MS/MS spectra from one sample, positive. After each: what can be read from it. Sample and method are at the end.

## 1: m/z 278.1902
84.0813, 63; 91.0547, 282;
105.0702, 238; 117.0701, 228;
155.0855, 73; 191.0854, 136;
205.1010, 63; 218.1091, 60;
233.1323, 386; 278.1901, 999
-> C20H23N, seen as [M+H]+. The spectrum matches Amitriptyline, CN(C)CCC=C1c2ccccc2CCc2ccccc21 (MSI level 2). Belongs to Benzenoids > Dibenzocycloheptenes. RT 9.5 min.
Annotated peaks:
m/z 278.1901 precursor
m/z 233.1323 C18H17+ (loss of C2H7N)
m/z 218.1091 C17H14+•
m/z 205.1010 C16H13+ from *C=C1c2ccccc2CCc2ccccc21
m/z 191.0854 C15H11+ (loss of C5H13N)
m/z 155.0855 C12H11+
m/z 117.0701 C9H9+
m/z 105.0702 C8H9+
m/z 91.0547 C7H7+ benzyl/tropylium
m/z 84.0813 C5H10N+

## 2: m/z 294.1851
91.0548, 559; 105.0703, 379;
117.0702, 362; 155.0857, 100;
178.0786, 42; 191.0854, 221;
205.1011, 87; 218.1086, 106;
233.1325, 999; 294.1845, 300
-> The ion is C20H24NO+. Likely class: Dibenzocycloheptenes. Confidence 1.00. RT 9.1 min.
Annotated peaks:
m/z 294.1845 precursor
m/z 233.1325 C18H17+ (loss of C2H7NO)
m/z 218.1086 C17H14+•
m/z 205.1011 C16H13+ (loss of C4H11NO)
m/z 191.0854 C15H11+
m/z 155.0857 C12H11+
m/z 117.0702 C9H9+
m/z 105.0703 C8H9+
m/z 91.0548 C7H7+

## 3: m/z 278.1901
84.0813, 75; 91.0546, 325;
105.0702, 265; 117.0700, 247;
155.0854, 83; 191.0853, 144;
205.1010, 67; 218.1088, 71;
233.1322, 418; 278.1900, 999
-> Neutral formula C20H23N ([M+H]+); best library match Amitriptyline, SMILES CN(C)CCC=C1c2ccccc2CCc2ccccc21. Regioisomers cannot be ruled out by MS2. (Dibenzocycloheptenes). RT 8.8 min.
Annotated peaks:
m/z 278.1900 precursor
m/z 233.1322 C18H17+ (loss of C2H7N)
m/z 218.1088 C17H14+•
m/z 205.1010 C16H13+ from *C=C1c2ccccc2CCc2ccccc21
m/z 191.0853 C15H11+ (loss of C5H13N)
m/z 155.0854 C12H11+
m/z 117.0700 C9H9+
m/z 105.0702 C8H9+
m/z 91.0546 C7H7+ benzyl/tropylium
m/z 84.0813 C5H10N+

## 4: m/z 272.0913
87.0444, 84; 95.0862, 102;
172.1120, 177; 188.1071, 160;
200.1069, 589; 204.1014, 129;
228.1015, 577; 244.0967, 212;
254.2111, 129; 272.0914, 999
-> The ion is C15H14NO4+. Confidence 0.99. RT 8.8 min.
Annotated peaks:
m/z 272.0914 precursor
m/z 244.0967 C14H14NO3+ (loss of CO)
m/z 228.1015 C14H14NO2+ (loss of CO2)
m/z 200.1069 C13H14NO+ (loss of C2O3)
m/z 188.1071 C12H14NO+ (loss of C3O3)
m/z 172.1120 C12H14N+ (loss of C3O4)
m/z 87.0444 C4H7O2+

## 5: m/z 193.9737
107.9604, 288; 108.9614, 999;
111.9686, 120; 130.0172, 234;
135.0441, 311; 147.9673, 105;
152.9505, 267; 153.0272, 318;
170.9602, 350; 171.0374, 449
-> No confident match or formula. RT 9.8 min.

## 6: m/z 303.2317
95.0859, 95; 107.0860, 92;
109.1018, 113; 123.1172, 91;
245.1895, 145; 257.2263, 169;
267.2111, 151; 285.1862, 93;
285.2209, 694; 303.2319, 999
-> The ion is C20H31O2+. Confidence 1.00. RT 9.1 min.
Annotated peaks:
m/z 303.2319 precursor
m/z 285.2209 C20H29O+ (loss of H2O)
m/z 267.2111 C20H27+ (loss of 2 H2O)
m/z 257.2263 C19H29+ (loss of CH2O2)
m/z 245.1895 C17H25O+ (loss of C3H6O)
m/z 123.1172 C9H15+
m/z 109.1018 C8H13+
m/z 107.0860 C8H11+
m/z 95.0859 C7H11+
Candidates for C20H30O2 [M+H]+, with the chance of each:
Mibolerone, CC1CC2=CC(=O)CCC2C2CCC3(C)C(CCC3(C)O)C12 (0.15)
something else (0.85)

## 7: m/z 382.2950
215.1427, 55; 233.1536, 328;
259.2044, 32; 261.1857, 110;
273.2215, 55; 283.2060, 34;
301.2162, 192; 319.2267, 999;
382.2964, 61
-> Ion C22H40NO4+, likely [M+NH4]+ of C22H36O4; structure open. Confidence 0.97. RT 8.9 min.
Annotated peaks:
m/z 382.2964 precursor
m/z 319.2267 C20H31O3+ (loss of C2H9NO)
m/z 301.2162 C20H29O2+ (loss of C2H11NO2)
m/z 273.2215 C19H29O+

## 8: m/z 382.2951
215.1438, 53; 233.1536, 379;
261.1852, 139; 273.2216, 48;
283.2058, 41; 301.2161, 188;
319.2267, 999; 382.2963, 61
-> Ion C22H40NO4+, likely [M+NH4]+ of C22H36O4; structure open. Confidence 0.96. RT 9.1 min.
Annotated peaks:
m/z 382.2963 precursor
m/z 319.2267 C20H31O3+ (loss of C2H9NO)
m/z 301.2161 C20H29O2+ (loss of C2H11NO2)
m/z 283.2058 C20H27O+ (loss of C2H13NO3)
m/z 273.2216 C19H29O+

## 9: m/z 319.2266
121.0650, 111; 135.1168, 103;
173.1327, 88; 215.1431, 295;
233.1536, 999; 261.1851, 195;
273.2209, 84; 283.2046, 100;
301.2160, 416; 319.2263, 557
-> The ion is C20H31O3+. Confidence 1.00. RT 9.2 min.
Annotated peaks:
m/z 319.2263 precursor
m/z 301.2160 C20H29O2+ (loss of H2O)
m/z 273.2209 C19H29O+ (loss of CH2O2)
m/z 261.1851 C17H25O2+ (loss of C3H6O)
m/z 233.1536 C15H21O2+ (loss of C5H10O)
m/z 215.1431 C15H19O+
m/z 173.1327 C13H17+
m/z 135.1168 C10H15+
m/z 121.0650 C8H9O+

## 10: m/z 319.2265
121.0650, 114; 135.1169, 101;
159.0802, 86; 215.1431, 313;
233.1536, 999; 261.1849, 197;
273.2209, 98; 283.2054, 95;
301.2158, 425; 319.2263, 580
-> The ion is C20H31O3+. Confidence 1.00. RT 9.1 min.
Annotated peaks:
m/z 319.2263 precursor
m/z 301.2158 C20H29O2+ (loss of H2O)
m/z 283.2054 C20H27O+ (loss of 2 H2O)
m/z 273.2209 C19H29O+ (loss of CH2O2)
m/z 261.1849 C17H25O2+ (loss of C3H6O)
m/z 233.1536 C15H21O2+ (loss of C5H10O)
m/z 215.1431 C15H19O+
m/z 159.0802 C11H11O+
m/z 135.1169 C10H15+
m/z 121.0650 C8H9O+

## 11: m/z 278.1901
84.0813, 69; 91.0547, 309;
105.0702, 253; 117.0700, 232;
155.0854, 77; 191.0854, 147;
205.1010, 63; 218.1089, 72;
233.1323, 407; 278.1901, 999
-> [M+H]+, C20H23N, CN(C)CCC=C1c2ccccc2CCc2ccccc21, Amitriptyline [level 2] No standard was run, so an isomer is possible. Class: Benzenoids / Dibenzocycloheptenes. RT 8.9 min.
Annotated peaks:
m/z 278.1901 precursor
m/z 233.1323 C18H17+ (loss of C2H7N)
m/z 218.1089 C17H14+•
m/z 205.1010 C16H13+ from *C=C1c2ccccc2CCc2ccccc21
m/z 191.0854 C15H11+ (loss of C5H13N)
m/z 155.0854 C12H11+
m/z 117.0700 C9H9+
m/z 105.0702 C8H9+
m/z 91.0547 C7H7+ benzyl/tropylium
m/z 84.0813 C5H10N+

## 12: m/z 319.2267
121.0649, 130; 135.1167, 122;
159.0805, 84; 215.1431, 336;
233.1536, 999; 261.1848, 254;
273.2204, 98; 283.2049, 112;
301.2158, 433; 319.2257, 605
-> The ion is C20H31O3+. Confidence 1.00. RT 9.3 min.
Annotated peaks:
m/z 319.2257 precursor
m/z 301.2158 C20H29O2+ (loss of H2O)
m/z 261.1848 C17H25O2+ (loss of C3H6O)
m/z 233.1536 C15H21O2+ (loss of C5H10O)
m/z 215.1431 C15H19O+
m/z 159.0805 C11H11O+
m/z 135.1167 C10H15+
m/z 121.0649 C8H9O+

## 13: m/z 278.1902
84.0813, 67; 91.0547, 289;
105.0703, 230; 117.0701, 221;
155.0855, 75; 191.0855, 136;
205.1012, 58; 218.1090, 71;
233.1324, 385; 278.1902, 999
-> Amitriptyline, C20H23N, [M+H]+, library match (level 2). SMILES CN(C)CCC=C1c2ccccc2CCc2ccccc21. Compound class: Benzenoids > Dibenzocycloheptenes. RT 9.2 min.
Annotated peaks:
m/z 278.1902 precursor
m/z 233.1324 C18H17+ (loss of C2H7N)
m/z 218.1090 C17H14+•
m/z 205.1012 C16H13+ from *C=C1c2ccccc2CCc2ccccc21
m/z 191.0855 C15H11+ (loss of C5H13N)
m/z 155.0855 C12H11+
m/z 117.0701 C9H9+
m/z 105.0703 C8H9+
m/z 91.0547 C7H7+ benzyl/tropylium
m/z 84.0813 C5H10N+

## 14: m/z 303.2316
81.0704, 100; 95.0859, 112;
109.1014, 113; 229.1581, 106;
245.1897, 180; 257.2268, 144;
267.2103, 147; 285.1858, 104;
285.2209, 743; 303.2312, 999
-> The ion is C20H31O2+. Confidence 1.00. RT 9.2 min.
Annotated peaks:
m/z 303.2312 precursor
m/z 285.2209 C20H29O+ (loss of H2O)
m/z 267.2103 C20H27+ (loss of 2 H2O)
m/z 257.2268 C19H29+ (loss of CH2O2)
m/z 245.1897 C17H25O+ (loss of C3H6O)
m/z 109.1014 C8H13+
m/z 95.0859 C7H11+
m/z 81.0704 C6H9+

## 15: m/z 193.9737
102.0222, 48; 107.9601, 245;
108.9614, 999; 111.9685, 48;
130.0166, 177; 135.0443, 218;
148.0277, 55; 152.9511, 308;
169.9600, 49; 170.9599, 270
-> Unassigned. RT 9.7 min.

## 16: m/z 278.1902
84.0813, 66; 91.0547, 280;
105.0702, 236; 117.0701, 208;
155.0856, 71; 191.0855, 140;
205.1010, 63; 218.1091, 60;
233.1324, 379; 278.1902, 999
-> Level 2: Amitriptyline | C20H23N | [M+H]+ | c1ccc2c(c1)CCc1ccccc1C2=CCCN(C)C. Compound class: Benzenoids > Dibenzocycloheptenes. RT 9.8 min.
Annotated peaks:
m/z 278.1902 precursor
m/z 233.1324 C18H17+ (loss of C2H7N)
m/z 218.1091 C17H14+•
m/z 205.1010 C16H13+ from *C=C1c2ccccc2CCc2ccccc21
m/z 191.0855 C15H11+ (loss of C5H13N)
m/z 155.0856 C12H11+
m/z 117.0701 C9H9+
m/z 105.0702 C8H9+
m/z 91.0547 C7H7+ benzyl/tropylium
m/z 84.0813 C5H10N+

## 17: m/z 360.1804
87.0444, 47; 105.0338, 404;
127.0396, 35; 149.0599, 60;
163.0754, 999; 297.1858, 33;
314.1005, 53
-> The ion is C20H26NO5+. Likely class: Benzene and substituted derivatives. Confidence 0.97. RT 9.1 min.
Annotated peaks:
m/z 163.0754 C10H11O2+
m/z 149.0599 C9H9O2+
m/z 105.0338 C7H5O+
m/z 87.0444 C4H7O2+

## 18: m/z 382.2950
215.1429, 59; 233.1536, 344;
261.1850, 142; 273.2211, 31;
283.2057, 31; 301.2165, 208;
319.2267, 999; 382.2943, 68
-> Ion C22H40NO4+, likely [M+NH4]+ of C22H36O4; structure open. Confidence 0.96. RT 9.1 min.
Annotated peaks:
m/z 382.2943 precursor
m/z 319.2267 C20H31O3+ (loss of C2H9NO)
m/z 301.2165 C20H29O2+ (loss of C2H11NO2)

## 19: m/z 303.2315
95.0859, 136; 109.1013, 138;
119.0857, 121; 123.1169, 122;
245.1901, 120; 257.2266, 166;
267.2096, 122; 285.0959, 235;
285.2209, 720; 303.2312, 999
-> The ion is C20H31O2+. Confidence 1.00. RT 8.9 min.
Annotated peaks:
m/z 303.2312 precursor
m/z 285.2209 C20H29O+ (loss of H2O)
m/z 257.2266 C19H29+ (loss of CH2O2)
m/z 245.1901 C17H25O+ (loss of C3H6O)
m/z 123.1169 C9H15+
m/z 119.0857 C9H11+
m/z 109.1013 C8H13+
m/z 95.0859 C7H11+

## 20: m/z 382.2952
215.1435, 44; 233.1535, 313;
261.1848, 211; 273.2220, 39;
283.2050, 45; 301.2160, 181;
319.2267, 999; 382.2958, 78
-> Ion C22H40NO4+, likely [M+NH4]+ of C22H36O4; structure open. Confidence 0.97. RT 9.3 min.
Annotated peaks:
m/z 382.2958 precursor
m/z 319.2267 C20H31O3+ (loss of C2H9NO)
m/z 301.2160 C20H29O2+ (loss of C2H11NO2)

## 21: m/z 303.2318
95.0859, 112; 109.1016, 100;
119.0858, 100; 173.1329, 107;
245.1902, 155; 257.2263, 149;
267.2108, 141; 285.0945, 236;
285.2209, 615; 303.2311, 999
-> The ion is C20H31O2+. Confidence 1.00. RT 8.8 min.
Annotated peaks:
m/z 303.2311 precursor
m/z 285.2209 C20H29O+ (loss of H2O)
m/z 267.2108 C20H27+ (loss of 2 H2O)
m/z 257.2263 C19H29+ (loss of CH2O2)
m/z 245.1902 C17H25O+ (loss of C3H6O)
m/z 173.1329 C13H17+
m/z 119.0858 C9H11+
m/z 109.1016 C8H13+
m/z 95.0859 C7H11+
Candidates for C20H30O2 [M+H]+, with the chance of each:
Mibolerone, CC1CC2=CC(=O)CCC2C2CCC3(C)C(CCC3(C)O)C12 (0.15)
something else (0.85)

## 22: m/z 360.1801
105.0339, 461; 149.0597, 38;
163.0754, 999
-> Ion formula probably C20H26NO5+. Confidence 0.63. RT 8.9 min.
Annotated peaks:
m/z 163.0754 C10H11O2+
m/z 105.0339 C7H5O+

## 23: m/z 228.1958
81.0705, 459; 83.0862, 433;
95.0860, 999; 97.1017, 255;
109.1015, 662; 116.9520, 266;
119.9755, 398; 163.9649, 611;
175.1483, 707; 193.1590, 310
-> The ion is C13H26NO2+. Confidence 0.99. RT 9.6 min.
Annotated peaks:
m/z 193.1590 C13H21O+ (loss of H2O + NH3)
m/z 175.1483 C13H19+ (loss of 2 H2O + NH3)
m/z 109.1015 C8H13+
m/z 97.1017 C7H13+
m/z 95.0860 C7H11+
m/z 83.0862 C6H11+
m/z 81.0705 C6H9+

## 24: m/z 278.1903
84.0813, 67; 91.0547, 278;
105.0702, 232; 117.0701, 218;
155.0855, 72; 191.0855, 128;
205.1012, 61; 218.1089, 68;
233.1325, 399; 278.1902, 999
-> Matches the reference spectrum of Amitriptyline. Formula C20H23N, ion [M+H]+, structure CN(C)CCC=C1c2ccccc2CCc2ccccc21. A positional isomer or stereoisomer could give the same spectrum. Compound class: Benzenoids / Dibenzocycloheptenes. RT 9.4 min.
Annotated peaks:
m/z 278.1902 precursor
m/z 233.1325 C18H17+ (loss of C2H7N)
m/z 218.1089 C17H14+•
m/z 205.1012 C16H13+ from *C=C1c2ccccc2CCc2ccccc21
m/z 191.0855 C15H11+ (loss of C5H13N)
m/z 155.0855 C12H11+
m/z 117.0701 C9H9+
m/z 105.0702 C8H9+
m/z 91.0547 C7H7+ benzyl/tropylium
m/z 84.0813 C5H10N+

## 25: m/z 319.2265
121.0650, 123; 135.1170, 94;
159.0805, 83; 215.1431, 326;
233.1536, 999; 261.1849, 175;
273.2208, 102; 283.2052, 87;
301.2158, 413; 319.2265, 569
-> The ion is C20H31O3+. Confidence 1.00. RT 8.9 min.
Annotated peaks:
m/z 319.2265 precursor
m/z 301.2158 C20H29O2+ (loss of H2O)
m/z 283.2052 C20H27O+ (loss of 2 H2O)
m/z 273.2208 C19H29O+ (loss of CH2O2)
m/z 261.1849 C17H25O2+ (loss of C3H6O)
m/z 233.1536 C15H21O2+ (loss of C5H10O)
m/z 215.1431 C15H19O+
m/z 159.0805 C11H11O+
m/z 135.1170 C10H15+
m/z 121.0650 C8H9O+

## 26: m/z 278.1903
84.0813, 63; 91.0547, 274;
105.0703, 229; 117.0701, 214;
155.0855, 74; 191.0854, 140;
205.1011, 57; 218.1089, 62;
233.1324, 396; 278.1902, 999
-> Putatively Amitriptyline (C20H23N, [M+H]+): CN(C)CCC=C1c2ccccc2CCc2ccccc21. Belongs to Benzenoids / Dibenzocycloheptenes. RT 9.3 min.
Annotated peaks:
m/z 278.1902 precursor
m/z 233.1324 C18H17+ (loss of C2H7N)
m/z 218.1089 C17H14+•
m/z 205.1011 C16H13+ from *C=C1c2ccccc2CCc2ccccc21
m/z 191.0854 C15H11+ (loss of C5H13N)
m/z 155.0855 C12H11+
m/z 117.0701 C9H9+
m/z 105.0703 C8H9+
m/z 91.0547 C7H7+ benzyl/tropylium
m/z 84.0813 C5H10N+

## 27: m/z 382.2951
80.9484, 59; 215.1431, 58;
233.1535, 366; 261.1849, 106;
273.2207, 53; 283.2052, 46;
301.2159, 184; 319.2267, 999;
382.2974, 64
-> Ion C22H40NO4+, likely [M+NH4]+ of C22H36O4; structure open. Confidence 0.97. RT 8.8 min.
Annotated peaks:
m/z 382.2974 precursor
m/z 319.2267 C20H31O3+ (loss of C2H9NO)
m/z 301.2159 C20H29O2+ (loss of C2H11NO2)
m/z 283.2052 C20H27O+ (loss of C2H13NO3)

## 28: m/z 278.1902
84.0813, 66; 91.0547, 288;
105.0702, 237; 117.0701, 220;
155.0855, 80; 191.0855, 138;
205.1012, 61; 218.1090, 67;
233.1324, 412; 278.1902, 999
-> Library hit: Amitriptyline; C20H23N; [M+H]+; CN(C)CCC=C1c2ccccc2CCc2ccccc21. A positional isomer or stereoisomer could give the same spectrum. Compound class: Benzenoids / Dibenzocycloheptenes. RT 9.1 min.
Annotated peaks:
m/z 278.1902 precursor
m/z 233.1324 C18H17+ (loss of C2H7N)
m/z 218.1090 C17H14+•
m/z 205.1012 C16H13+ from *C=C1c2ccccc2CCc2ccccc21
m/z 191.0855 C15H11+ (loss of C5H13N)
m/z 155.0855 C12H11+
m/z 117.0701 C9H9+
m/z 105.0702 C8H9+
m/z 91.0547 C7H7+ benzyl/tropylium
m/z 84.0813 C5H10N+

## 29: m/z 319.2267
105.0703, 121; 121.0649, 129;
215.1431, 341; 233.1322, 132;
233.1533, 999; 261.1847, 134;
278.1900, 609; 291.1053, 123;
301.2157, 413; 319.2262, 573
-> The ion is C20H31O3+. Confidence 1.00. RT 8.8 min.
Annotated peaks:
m/z 319.2262 precursor
m/z 261.1847 C17H25O2+ (loss of C3H6O)
m/z 233.1533 C15H21O2+ (loss of C5H10O)
m/z 215.1431 C15H19O+
m/z 121.0649 C8H9O+
m/z 105.0703 C8H9+

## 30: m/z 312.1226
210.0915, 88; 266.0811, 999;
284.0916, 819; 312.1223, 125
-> The ion is C18H18NO4+. Confidence 1.00. RT 9.0 min.
Annotated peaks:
m/z 312.1223 precursor
m/z 284.0916 C16H14NO4+ (loss of C2H4)
m/z 266.0811 C16H12NO3+ (loss of C2H6O)
m/z 210.0915 C14H12NO+

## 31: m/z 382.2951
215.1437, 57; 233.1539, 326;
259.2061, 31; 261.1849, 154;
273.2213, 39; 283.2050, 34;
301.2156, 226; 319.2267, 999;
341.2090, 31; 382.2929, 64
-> Ion C22H40NO4+, likely [M+NH4]+ of C22H36O4; structure open. Confidence 0.96. RT 9.2 min.
Annotated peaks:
m/z 382.2929 precursor
m/z 319.2267 C20H31O3+ (loss of C2H9NO)

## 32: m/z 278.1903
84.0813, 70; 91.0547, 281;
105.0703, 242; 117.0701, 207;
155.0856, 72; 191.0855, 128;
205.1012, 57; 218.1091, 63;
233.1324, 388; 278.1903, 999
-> Amitriptyline, C20H23N, [M+H]+, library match (level 2). SMILES c12ccccc1C(=CCCN(C)C)c1ccccc1CC2 No standard was run, so an isomer is possible. (Benzenoids > Dibenzocycloheptenes). RT 9.6 min.
Annotated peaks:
m/z 278.1903 precursor
m/z 233.1324 C18H17+ (loss of C2H7N)
m/z 218.1091 C17H14+•
m/z 205.1012 C16H13+ from *C=C1c2ccccc2CCc2ccccc21
m/z 191.0855 C15H11+ (loss of C5H13N)
m/z 155.0856 C12H11+
m/z 117.0701 C9H9+
m/z 105.0703 C8H9+
m/z 91.0547 C7H7+ benzyl/tropylium
m/z 84.0813 C5H10N+

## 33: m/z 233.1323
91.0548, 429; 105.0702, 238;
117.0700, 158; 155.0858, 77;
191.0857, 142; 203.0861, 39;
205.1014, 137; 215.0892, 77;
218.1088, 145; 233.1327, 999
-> The ion is C18H17+. May be an in-source fragment. Confidence 1.00. RT 9.0 min.
Annotated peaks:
m/z 233.1327 precursor
m/z 218.1088 C17H14+•
m/z 205.1014 C16H13+ (loss of C2H4)
m/z 203.0861 C16H11+ (loss of C2H6)
m/z 191.0857 C15H11+ (loss of C3H6)
m/z 155.0858 C12H11+ (loss of C6H6)
m/z 117.0700 C9H9+
m/z 105.0702 C8H9+
m/z 91.0548 C7H7+

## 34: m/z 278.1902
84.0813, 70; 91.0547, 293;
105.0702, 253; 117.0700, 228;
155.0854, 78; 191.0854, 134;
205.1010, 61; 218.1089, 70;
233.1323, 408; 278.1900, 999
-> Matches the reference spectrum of Amitriptyline. Formula C20H23N, ion [M+H]+, structure CN(C)CCC=C1c2ccccc2CCc2ccccc21. Belongs to Benzenoids / Dibenzocycloheptenes. RT 9.0 min.
Annotated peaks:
m/z 278.1900 precursor
m/z 233.1323 C18H17+ (loss of C2H7N)
m/z 218.1089 C17H14+•
m/z 205.1010 C16H13+ from *C=C1c2ccccc2CCc2ccccc21
m/z 191.0854 C15H11+ (loss of C5H13N)
m/z 155.0854 C12H11+
m/z 117.0700 C9H9+
m/z 105.0702 C8H9+
m/z 91.0547 C7H7+ benzyl/tropylium
m/z 84.0813 C5H10N+

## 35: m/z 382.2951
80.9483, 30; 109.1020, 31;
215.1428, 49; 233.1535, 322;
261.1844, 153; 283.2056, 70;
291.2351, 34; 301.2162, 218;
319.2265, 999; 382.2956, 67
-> Ion C22H40NO4+, likely [M+NH4]+ of C22H36O4; structure open. Confidence 0.97. RT 9.4 min.
Annotated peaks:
m/z 382.2956 precursor
m/z 319.2265 C20H31O3+ (loss of C2H9NO)
m/z 301.2162 C20H29O2+ (loss of C2H11NO2)
m/z 283.2056 C20H27O+ (loss of C2H13NO3)

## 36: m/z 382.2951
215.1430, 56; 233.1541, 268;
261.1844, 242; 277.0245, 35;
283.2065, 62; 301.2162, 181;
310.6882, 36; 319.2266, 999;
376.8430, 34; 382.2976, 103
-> Ion C22H40NO4+, likely [M+NH4]+ of C22H36O4; structure open. Confidence 0.95. RT 9.5 min.
Annotated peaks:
m/z 382.2976 precursor
m/z 319.2266 C20H31O3+ (loss of C2H9NO)
m/z 301.2162 C20H29O2+ (loss of C2H11NO2)
m/z 283.2065 C20H27O+ (loss of C2H13NO3)

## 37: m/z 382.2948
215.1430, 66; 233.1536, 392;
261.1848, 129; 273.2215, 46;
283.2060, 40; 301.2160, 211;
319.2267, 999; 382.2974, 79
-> Ion C22H40NO4+, likely [M+NH4]+ of C22H36O4; structure open. Confidence 0.96. RT 9.0 min.
Annotated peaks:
m/z 382.2974 precursor
m/z 319.2267 C20H31O3+ (loss of C2H9NO)
m/z 301.2160 C20H29O2+ (loss of C2H11NO2)
m/z 273.2215 C19H29O+

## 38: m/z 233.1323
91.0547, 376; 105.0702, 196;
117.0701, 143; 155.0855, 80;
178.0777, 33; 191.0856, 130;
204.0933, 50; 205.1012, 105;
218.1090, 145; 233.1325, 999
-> The ion is C18H17+. Confidence 1.00. RT 8.9 min.
Annotated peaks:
m/z 233.1325 precursor
m/z 218.1090 C17H14+•
m/z 205.1012 C16H13+ (loss of C2H4)
m/z 204.0933 C16H12+•
m/z 191.0856 C15H11+ (loss of C3H6)
m/z 155.0855 C12H11+ (loss of C6H6)
m/z 117.0701 C9H9+
m/z 105.0702 C8H9+
m/z 91.0547 C7H7+

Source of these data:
Mass spectrometer: Q Exactive
Preparation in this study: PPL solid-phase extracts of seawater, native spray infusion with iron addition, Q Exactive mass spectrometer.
This injection: run type: pooled QC; method: native spray with iron addition, Q Exactive
Dataset: CCE 2017 Functional Metabolomics (Native Spray - Iron Addition)
Tags: DOM, Ocean, Siderophores
MassIVE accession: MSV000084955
